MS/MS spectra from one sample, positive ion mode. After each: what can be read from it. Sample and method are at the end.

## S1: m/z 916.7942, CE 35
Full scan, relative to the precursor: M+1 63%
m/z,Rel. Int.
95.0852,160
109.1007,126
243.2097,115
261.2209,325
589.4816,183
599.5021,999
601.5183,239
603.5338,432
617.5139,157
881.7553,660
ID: C57H102O7, [M+NH4]+: TG 54:4;O or an isomer (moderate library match). Retention 631 s.
Peak formulas, by exact mass: 243.2097 C18H27+; 261.2209 C18H29O+; 589.4816 C37H65O5+; 599.5021 C39H67O4+; 601.5183 C39H69O4+; 603.5338 C39H71O4+; 881.7553 C57H101O6+ (H2O + NH3 lost)

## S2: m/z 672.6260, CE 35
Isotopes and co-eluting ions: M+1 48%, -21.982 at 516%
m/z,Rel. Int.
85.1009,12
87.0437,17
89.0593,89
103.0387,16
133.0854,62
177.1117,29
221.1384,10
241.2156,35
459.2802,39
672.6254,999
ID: Lipid Cer 42:1;O2 (C42H83NO3, [M+Na]+); chains and positions are not fixed. This ion alone may not settle the call. Retention 631 s.
Peak formulas, by exact mass: 85.1009 C6H13+; 87.0437 C4H7O2+; 103.0387 C4H7O3+; 241.2156 C15H29O2+; 672.6254 C42H83NNaO3+ (precursor)

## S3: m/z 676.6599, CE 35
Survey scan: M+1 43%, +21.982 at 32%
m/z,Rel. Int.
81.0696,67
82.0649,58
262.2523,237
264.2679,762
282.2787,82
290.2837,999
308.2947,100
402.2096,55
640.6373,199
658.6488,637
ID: Fragments are those of a ceramide. Mass fits Cer 44:2;O2, C44H85NO3, as [M+H]+. Retention 633 s.
Peak formulas, by exact mass: 81.0696 C6H9+; 82.0649 C5H8N+; 262.2523 C18H32N+; 264.2679 C18H34N+; 282.2787 C18H36NO+; 290.2837 C20H36N+; 308.2947 C20H38NO+; 640.6373 C44H82NO+ (2 H2O lost); 658.6488 C44H84NO2+ (H2O lost)

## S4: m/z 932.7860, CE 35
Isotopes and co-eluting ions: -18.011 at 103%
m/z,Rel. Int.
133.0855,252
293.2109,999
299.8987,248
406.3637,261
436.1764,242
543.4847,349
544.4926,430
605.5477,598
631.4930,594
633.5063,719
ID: Ion formula C57H106NO8+; adduct and structure open. Retention 633 s.
Peak formulas, by exact mass: 293.2109 C18H29O3+; 544.4926 C32H66NO5+; 605.5477 C39H73O4+; 631.4930 C39H67O6+; 633.5063 C39H69O6+

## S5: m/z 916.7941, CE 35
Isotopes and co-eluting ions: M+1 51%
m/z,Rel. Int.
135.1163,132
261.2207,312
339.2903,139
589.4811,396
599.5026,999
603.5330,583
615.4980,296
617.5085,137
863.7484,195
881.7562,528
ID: [M+NH4]+ of C57H102O7. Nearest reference: TG 54:4;O; the fit is partial. Sum composition; the individual chains are not resolved. Retention 634 s.
Peak formulas, by exact mass: 135.1163 C10H15+; 261.2207 C18H29O+; 339.2903 C24H37N+•; 589.4811 C37H65O5+; 599.5026 C39H67O4+; 603.5330 C39H71O4+; 863.7484 C57H99O5+ (2 H2O + NH3 lost); 881.7562 C57H101O6+ (H2O + NH3 lost)

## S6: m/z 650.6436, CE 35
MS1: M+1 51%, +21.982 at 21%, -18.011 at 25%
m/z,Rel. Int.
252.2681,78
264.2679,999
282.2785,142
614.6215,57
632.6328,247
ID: [M+H]+ of Cer 18:1;O2/24:0, C42H83NO3 (rule-based lipid annotation). Retention 634 s.
Peak formulas, by exact mass: 252.2681 C17H34N+; 264.2679 C18H34N+; 282.2785 C18H36NO+; 614.6215 C42H80NO+ (2 H2O lost); 632.6328 C42H82NO2+ (H2O lost)

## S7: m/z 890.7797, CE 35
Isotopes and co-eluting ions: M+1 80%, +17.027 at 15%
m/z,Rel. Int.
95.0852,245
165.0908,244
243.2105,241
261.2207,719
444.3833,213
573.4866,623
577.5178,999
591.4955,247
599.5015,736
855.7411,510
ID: Ion formula C55H104NO7+; adduct and structure open. Class: Glycerolipids. Retention 637 s.
Peak formulas, by exact mass: 95.0852 C7H11+; 165.0908 C10H13O2+; 243.2105 C18H27+; 261.2207 C18H29O+; 444.3833 C29H50NO2+; 573.4866 C37H65O4+; 577.5178 C37H69O4+; 591.4955 C37H67O5+; 855.7411 C55H99O6+ (H2O + NH3 lost)

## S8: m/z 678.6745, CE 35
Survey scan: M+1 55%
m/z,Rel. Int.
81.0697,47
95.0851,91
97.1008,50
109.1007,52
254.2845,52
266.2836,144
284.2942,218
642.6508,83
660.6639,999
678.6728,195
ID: Ion formula C44H88NO3+; adduct and structure open. Class: Sphingolipids. Retention 637 s.
Peak formulas, by exact mass: 81.0697 C6H9+; 95.0851 C7H11+; 97.1008 C7H13+; 109.1007 C8H13+; 266.2836 C18H36N+; 284.2942 C18H38NO+; 642.6508 C44H84NO+ (2 H2O lost); 660.6639 C44H86NO2+ (H2O lost); 678.6728 C44H88NO3+ (precursor)

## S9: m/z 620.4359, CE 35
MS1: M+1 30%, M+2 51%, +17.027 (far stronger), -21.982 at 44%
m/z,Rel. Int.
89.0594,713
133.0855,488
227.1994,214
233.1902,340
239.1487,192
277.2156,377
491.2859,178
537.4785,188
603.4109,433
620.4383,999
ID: Ion C32H62NO10+, likely [M+NH4]+ of C32H58O10; structure open. Retention 637 s.
Candidates for C32H58O10 [M+NH4]+, with the chance of each: Igepal CA, CC(C)(C)CC(C)(C)c1ccc(OCCOCCOCCOCCOCCOCCOCCOCCOCCO)cc1: 29%; CCCCCCCCc1ccc(OCCOCCOCCOCCOCCOCCOCCOCCOCCO)cc1: 17%; CCCCCCCCc1ccccc1OCCOCCOCCOCCOCCOCCOCCOCCOCCO: 3%; none of these: 51%
Peak formulas, by exact mass: 89.0594 C4H9O2+; 227.1994 C14H27O2+; 233.1902 C16H25O+; 239.1487 C10H23O6+; 277.2156 C18H29O2+; 620.4383 C32H62NO10+ (precursor)

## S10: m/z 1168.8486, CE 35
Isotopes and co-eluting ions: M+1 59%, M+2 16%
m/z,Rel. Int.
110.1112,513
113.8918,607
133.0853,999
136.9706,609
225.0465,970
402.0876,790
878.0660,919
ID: Unknown. Retention 639 s.

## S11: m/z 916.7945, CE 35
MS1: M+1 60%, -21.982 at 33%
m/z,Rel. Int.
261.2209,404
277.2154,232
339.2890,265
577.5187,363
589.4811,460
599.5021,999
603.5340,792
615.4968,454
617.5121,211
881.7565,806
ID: Ion formula probably C57H106NO7+. Retention 639 s.
Peak formulas, by exact mass: 261.2209 C18H29O+; 277.2154 C18H29O2+; 339.2890 C21H39O3+; 577.5187 C37H69O4+; 589.4811 C37H65O5+; 599.5021 C39H67O4+; 603.5340 C39H71O4+; 615.4968 C39H67O5+; 617.5121 C39H69O5+; 881.7565 C57H101O6+ (H2O + NH3 lost)

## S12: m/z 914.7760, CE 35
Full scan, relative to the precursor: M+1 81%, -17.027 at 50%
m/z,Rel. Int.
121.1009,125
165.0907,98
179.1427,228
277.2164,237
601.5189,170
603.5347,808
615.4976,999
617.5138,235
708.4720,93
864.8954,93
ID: Ion formula probably C57H104NO7+. Retention 642 s.
Peak formulas, by exact mass: 121.1009 C9H13+; 165.0907 C10H13O2+; 179.1427 C12H19O+; 277.2164 C18H29O2+; 601.5189 C39H69O4+; 603.5347 C39H71O4+; 615.4976 C39H67O5+; 617.5138 C39H69O5+

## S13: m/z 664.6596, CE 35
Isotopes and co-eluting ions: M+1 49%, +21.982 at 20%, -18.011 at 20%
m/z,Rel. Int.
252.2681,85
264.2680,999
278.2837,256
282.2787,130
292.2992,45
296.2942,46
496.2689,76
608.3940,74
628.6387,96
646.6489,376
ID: Lipid: Cer 18:1;O2/25:0 (C43H85NO3, [M+H]+). Double-bond positions are not determined. Retention 643 s.
Peak formulas, by exact mass: 252.2681 C17H34N+; 264.2680 C18H34N+; 278.2837 C19H36N+; 282.2787 C18H36NO+; 292.2992 C20H38N+; 296.2942 C19H38NO+; 628.6387 C43H82NO+ (2 H2O lost); 646.6489 C43H84NO2+ (H2O lost)

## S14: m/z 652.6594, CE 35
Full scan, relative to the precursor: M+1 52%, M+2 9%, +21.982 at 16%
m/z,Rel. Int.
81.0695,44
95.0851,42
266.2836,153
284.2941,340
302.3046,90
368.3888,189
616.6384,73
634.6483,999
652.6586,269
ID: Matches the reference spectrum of Cer 42:0;O2: C42H85NO3, ion [M+H]+. Retention 643 s.
Peak formulas, by exact mass: 95.0851 C7H11+; 266.2836 C18H36N+; 284.2941 C18H38NO+; 302.3046 C18H40NO2+; 368.3888 C24H50NO+; 616.6384 C42H82NO+ (2 H2O lost); 634.6483 C42H84NO2+ (H2O lost); 652.6586 C42H86NO3+ (precursor)

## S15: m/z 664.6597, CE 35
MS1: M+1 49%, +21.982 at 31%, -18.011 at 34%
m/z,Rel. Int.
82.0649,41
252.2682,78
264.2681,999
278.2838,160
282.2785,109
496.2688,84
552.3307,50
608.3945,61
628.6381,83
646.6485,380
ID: Lipid: Cer 18:1;O2/25:0 (C43H85NO3, [M+H]+). Retention 646 s.
Peak formulas, by exact mass: 82.0649 C5H8N+; 252.2682 C17H34N+; 264.2681 C18H34N+; 278.2838 C19H36N+; 282.2785 C18H36NO+; 628.6381 C43H82NO+ (2 H2O lost); 646.6485 C43H84NO2+ (H2O lost)

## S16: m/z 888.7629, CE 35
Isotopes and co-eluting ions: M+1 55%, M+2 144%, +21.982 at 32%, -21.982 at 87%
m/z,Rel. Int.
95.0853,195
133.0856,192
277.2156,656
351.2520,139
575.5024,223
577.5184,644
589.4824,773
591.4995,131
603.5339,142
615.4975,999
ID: Ion C55H102NO7+, likely [M+NH4]+ of C55H98O7; structure open. Retention 648 s.
Peak formulas, by exact mass: 95.0853 C7H11+; 277.2156 C18H29O2+; 351.2520 C21H35O4+; 575.5024 C37H67O4+; 577.5184 C37H69O4+; 589.4824 C37H65O5+; 603.5339 C39H71O4+; 615.4975 C39H67O5+

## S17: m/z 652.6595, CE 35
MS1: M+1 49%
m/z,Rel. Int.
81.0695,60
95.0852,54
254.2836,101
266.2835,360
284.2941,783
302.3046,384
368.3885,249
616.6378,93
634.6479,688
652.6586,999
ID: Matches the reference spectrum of Cer 42:0;O2: C42H85NO3, ion [M+H]+. Retention 650 s.
Peak formulas, by exact mass: 95.0852 C7H11+; 254.2836 C17H36N+; 266.2835 C18H36N+; 284.2941 C18H38NO+; 302.3046 C18H40NO2+; 368.3885 C24H50NO+; 616.6378 C42H82NO+ (2 H2O lost); 634.6479 C42H84NO2+ (H2O lost); 652.6586 C42H86NO3+ (precursor)

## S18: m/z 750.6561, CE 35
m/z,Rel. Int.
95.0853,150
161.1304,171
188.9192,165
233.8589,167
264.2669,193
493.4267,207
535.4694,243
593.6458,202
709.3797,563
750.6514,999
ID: Unassigned. Retention 650 s.

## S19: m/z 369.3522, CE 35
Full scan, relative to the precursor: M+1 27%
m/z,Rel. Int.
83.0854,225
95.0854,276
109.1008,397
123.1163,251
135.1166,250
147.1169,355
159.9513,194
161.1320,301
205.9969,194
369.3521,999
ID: Ion formula C27H45+; adduct and structure open. May be an in-source fragment. Retention 653 s.
Peak formulas, by exact mass: 83.0854 C6H11+; 95.0854 C7H11+; 109.1008 C8H13+; 123.1163 C9H15+; 135.1166 C10H15+; 147.1169 C11H15+; 161.1320 C12H17+; 369.3521 C27H45+ (precursor)

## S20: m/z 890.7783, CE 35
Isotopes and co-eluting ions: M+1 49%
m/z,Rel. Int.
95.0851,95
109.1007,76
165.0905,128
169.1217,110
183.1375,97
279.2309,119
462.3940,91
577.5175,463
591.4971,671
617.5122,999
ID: Ion C55H104NO7+, likely [M+NH4]+ of C55H100O7; structure open. Retention 653 s.
Peak formulas, by exact mass: 95.0851 C7H11+; 109.1007 C8H13+; 165.0905 C10H13O2+; 169.1217 C10H17O2+; 183.1375 C11H19O2+; 279.2309 C18H31O2+; 462.3940 C29H52NO3+; 577.5175 C37H69O4+; 591.4971 C37H67O5+; 617.5122 C39H69O5+

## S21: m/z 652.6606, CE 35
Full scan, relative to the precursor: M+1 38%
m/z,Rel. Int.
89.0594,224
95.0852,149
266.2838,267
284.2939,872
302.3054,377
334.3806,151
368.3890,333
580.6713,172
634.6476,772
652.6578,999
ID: Ion C42H86NO3+, likely [M+H]+ of C42H85NO3; structure open. Retention 653 s.
Peak formulas, by exact mass: 95.0852 C7H11+; 266.2838 C18H36N+; 284.2939 C18H38NO+; 302.3054 C18H40NO2+; 634.6476 C42H84NO2+ (H2O lost); 652.6578 C42H86NO3+ (precursor)

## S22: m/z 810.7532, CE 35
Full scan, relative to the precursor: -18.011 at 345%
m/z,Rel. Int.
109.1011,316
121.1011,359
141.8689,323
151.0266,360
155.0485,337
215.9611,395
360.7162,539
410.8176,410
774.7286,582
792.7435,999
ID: Ion formula C50H100NO6+; adduct and structure open. Retention 654 s.
Peak formulas, by exact mass: 109.1011 C8H13+; 121.1011 C9H13+; 155.0485 C11H7O+; 774.7286 C50H96NO4+ (2 H2O lost); 792.7435 C50H98NO5+ (H2O lost)

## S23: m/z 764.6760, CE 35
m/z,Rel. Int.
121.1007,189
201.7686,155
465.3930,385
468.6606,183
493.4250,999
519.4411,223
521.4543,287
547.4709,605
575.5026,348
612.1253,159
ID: Level 3: TG 44:2 | C47H86O6 | [M+NH4]+. Retention 657 s.
Peak formulas, by exact mass: 121.1007 C9H13+; 465.3930 C29H53O4+; 493.4250 C31H57O4+; 519.4411 C33H59O4+; 521.4543 C33H61O4+; 547.4709 C35H63O4+; 575.5026 C37H67O4+

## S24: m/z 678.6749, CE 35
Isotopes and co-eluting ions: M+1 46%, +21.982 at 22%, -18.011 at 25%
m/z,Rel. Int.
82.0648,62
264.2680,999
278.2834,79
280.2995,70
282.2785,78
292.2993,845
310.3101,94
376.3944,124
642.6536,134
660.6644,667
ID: ceramide; Cer 44:1;O2; C44H87NO3; [M+H]+. Only the total of carbons and double bonds is known. Retention 657 s.
Peak formulas, by exact mass: 82.0648 C5H8N+; 264.2680 C18H34N+; 278.2834 C19H36N+; 280.2995 C19H38N+; 282.2785 C18H36NO+; 292.2993 C20H38N+; 310.3101 C20H40NO+; 642.6536 C44H84NO+ (2 H2O lost); 660.6644 C44H86NO2+ (H2O lost)

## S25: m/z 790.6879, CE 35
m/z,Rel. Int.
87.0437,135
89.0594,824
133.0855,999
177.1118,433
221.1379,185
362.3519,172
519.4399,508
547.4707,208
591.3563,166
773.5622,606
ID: Ion formula probably C49H92NO6+. Retention 658 s.
Peak formulas, by exact mass: 87.0437 C4H7O2+; 519.4399 C33H59O4+; 547.4707 C35H63O4+

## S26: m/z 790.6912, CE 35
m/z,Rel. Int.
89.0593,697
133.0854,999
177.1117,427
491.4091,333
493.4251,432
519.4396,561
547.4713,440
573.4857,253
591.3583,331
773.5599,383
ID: Ion formula probably C49H92NO6+. Retention 661 s.
Peak formulas, by exact mass: 491.4091 C31H55O4+; 493.4251 C31H57O4+; 519.4396 C33H59O4+; 547.4713 C35H63O4+; 573.4857 C37H65O4+

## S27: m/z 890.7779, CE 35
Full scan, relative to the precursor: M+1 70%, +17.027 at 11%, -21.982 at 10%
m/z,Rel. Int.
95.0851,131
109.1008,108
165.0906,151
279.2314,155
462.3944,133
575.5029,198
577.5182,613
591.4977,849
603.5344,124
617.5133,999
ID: Tentative: TG 52:3;O (C55H100O7, [M+NH4]+). Retention 662 s.
Peak formulas, by exact mass: 95.0851 C7H11+; 109.1008 C8H13+; 279.2314 C18H31O2+; 575.5029 C37H67O4+; 577.5182 C37H69O4+; 591.4977 C37H67O5+; 603.5344 C39H71O4+; 617.5133 C39H69O5+

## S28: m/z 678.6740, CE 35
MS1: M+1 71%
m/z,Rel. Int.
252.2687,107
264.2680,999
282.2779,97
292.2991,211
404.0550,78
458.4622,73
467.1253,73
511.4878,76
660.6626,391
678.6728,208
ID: Fragments are those of a ceramide. Mass fits Cer 18:1;O2/26:0, C44H87NO3, as [M+H]+. Retention 664 s.
Peak formulas, by exact mass: 252.2687 C17H34N+; 264.2680 C18H34N+; 282.2779 C18H36NO+; 292.2991 C20H38N+; 660.6626 C44H86NO2+ (H2O lost); 678.6728 C44H88NO3+ (precursor)

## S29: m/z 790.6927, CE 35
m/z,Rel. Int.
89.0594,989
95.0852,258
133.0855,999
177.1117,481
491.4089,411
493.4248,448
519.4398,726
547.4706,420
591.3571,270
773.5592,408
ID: Ion formula probably C49H92NO6+. Retention 664 s.
Peak formulas, by exact mass: 95.0852 C7H11+; 491.4089 C31H55O4+; 493.4248 C31H57O4+; 519.4398 C33H59O4+; 547.4706 C35H63O4+

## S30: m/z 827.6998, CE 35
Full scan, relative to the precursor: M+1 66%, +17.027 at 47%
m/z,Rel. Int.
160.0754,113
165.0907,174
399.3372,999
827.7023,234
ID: No annotation. Retention 666 s.

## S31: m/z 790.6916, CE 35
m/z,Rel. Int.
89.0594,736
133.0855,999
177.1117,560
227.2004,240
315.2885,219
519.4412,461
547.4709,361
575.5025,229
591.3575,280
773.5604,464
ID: Ion formula probably C49H92NO6+. Retention 667 s.
Peak formulas, by exact mass: 227.2004 C14H27O2+; 315.2885 C19H39O3+; 547.4709 C35H63O4+; 575.5025 C37H67O4+

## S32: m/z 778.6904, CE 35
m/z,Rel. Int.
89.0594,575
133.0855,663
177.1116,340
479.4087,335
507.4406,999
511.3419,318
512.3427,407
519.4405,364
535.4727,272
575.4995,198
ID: triacylglycerol; TG 45:2; C48H88O6; [M+NH4]+. Retention 667 s.
Peak formulas, by exact mass: 479.4087 C30H55O4+; 507.4406 C32H59O4+; 519.4405 C33H59O4+

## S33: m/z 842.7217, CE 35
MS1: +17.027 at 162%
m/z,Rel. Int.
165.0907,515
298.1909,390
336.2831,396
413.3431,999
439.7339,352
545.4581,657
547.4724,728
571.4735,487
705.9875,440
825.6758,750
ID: Lipid: TG 50:5 (C53H92O6, [M+NH4]+). Sum composition; the individual chains are not resolved. Retention 668 s.
Peak formulas, by exact mass: 165.0907 C10H13O2+; 298.1909 C20H26O2+•; 547.4724 C35H63O4+

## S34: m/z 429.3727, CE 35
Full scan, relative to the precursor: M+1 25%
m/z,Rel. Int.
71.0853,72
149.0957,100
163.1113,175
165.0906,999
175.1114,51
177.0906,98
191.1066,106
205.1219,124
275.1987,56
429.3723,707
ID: Ion formula C29H49O2+; adduct and structure open. Retention 669 s.
Candidates for C29H48O2 [M+H]+, with the chance of each: Cc1c(C)c2c(c(C)c1O)CCC(C)(C=CCC(C)CCCC(C)CCCC(C)C)O2: 26%; none of these: 74%
Peak formulas, by exact mass: 71.0853 C5H11+; 149.0957 C10H13O+; 163.1113 C11H15O+; 165.0906 C10H13O2+; 175.1114 C12H15O+; 177.0906 C11H13O2+; 191.1066 C12H15O2+; 205.1219 C13H17O2+; 275.1987 C18H27O2+; 429.3723 C29H49O2+ (precursor)

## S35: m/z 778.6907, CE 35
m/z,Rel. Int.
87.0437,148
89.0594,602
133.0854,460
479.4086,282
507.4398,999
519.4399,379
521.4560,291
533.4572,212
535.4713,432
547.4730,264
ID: Ion C48H92NO6+, likely [M+NH4]+ of C48H88O6; structure open. Retention 671 s.
Peak formulas, by exact mass: 87.0437 C4H7O2+; 479.4086 C30H55O4+; 507.4398 C32H59O4+; 519.4399 C33H59O4+; 521.4560 C33H61O4+; 535.4713 C34H63O4+

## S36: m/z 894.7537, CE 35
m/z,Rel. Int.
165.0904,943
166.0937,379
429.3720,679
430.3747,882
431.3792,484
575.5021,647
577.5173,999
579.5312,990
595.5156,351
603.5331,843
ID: Ion formula C57H100NO6+; adduct and structure open. Retention 672 s.
Peak formulas, by exact mass: 165.0904 C10H13O2+; 429.3720 C29H49O2+; 575.5021 C37H67O4+; 577.5173 C37H69O4+; 579.5312 C37H71O4+; 603.5331 C39H71O4+

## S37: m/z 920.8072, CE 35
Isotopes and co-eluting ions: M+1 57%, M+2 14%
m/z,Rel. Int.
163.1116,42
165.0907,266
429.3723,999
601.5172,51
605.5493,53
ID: Unknown. Retention 673 s.

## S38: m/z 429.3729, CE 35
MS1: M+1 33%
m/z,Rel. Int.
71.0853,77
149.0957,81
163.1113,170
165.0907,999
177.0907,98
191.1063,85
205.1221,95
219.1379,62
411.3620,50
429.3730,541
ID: Ion formula C29H49O2+; adduct and structure open. Retention 673 s.
Peak formulas, by exact mass: 71.0853 C5H11+; 149.0957 C10H13O+; 163.1113 C11H15O+; 165.0907 C10H13O2+; 177.0907 C11H13O2+; 191.1063 C12H15O2+; 205.1221 C13H17O2+; 219.1379 C14H19O2+; 411.3620 C29H47O+ (H2O lost); 429.3730 C29H49O2+ (precursor)

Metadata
Sample origin: Homo sapiens
Acquired on: Obitrap ID-X Tribrid
Sample metadata: time: 219 days post-mortem; material: tibial bone; clinical group: deceased body donor; decomposition stage: Skeletonised; method: reversed-phase C18, positive ESI, lipidomics
Study: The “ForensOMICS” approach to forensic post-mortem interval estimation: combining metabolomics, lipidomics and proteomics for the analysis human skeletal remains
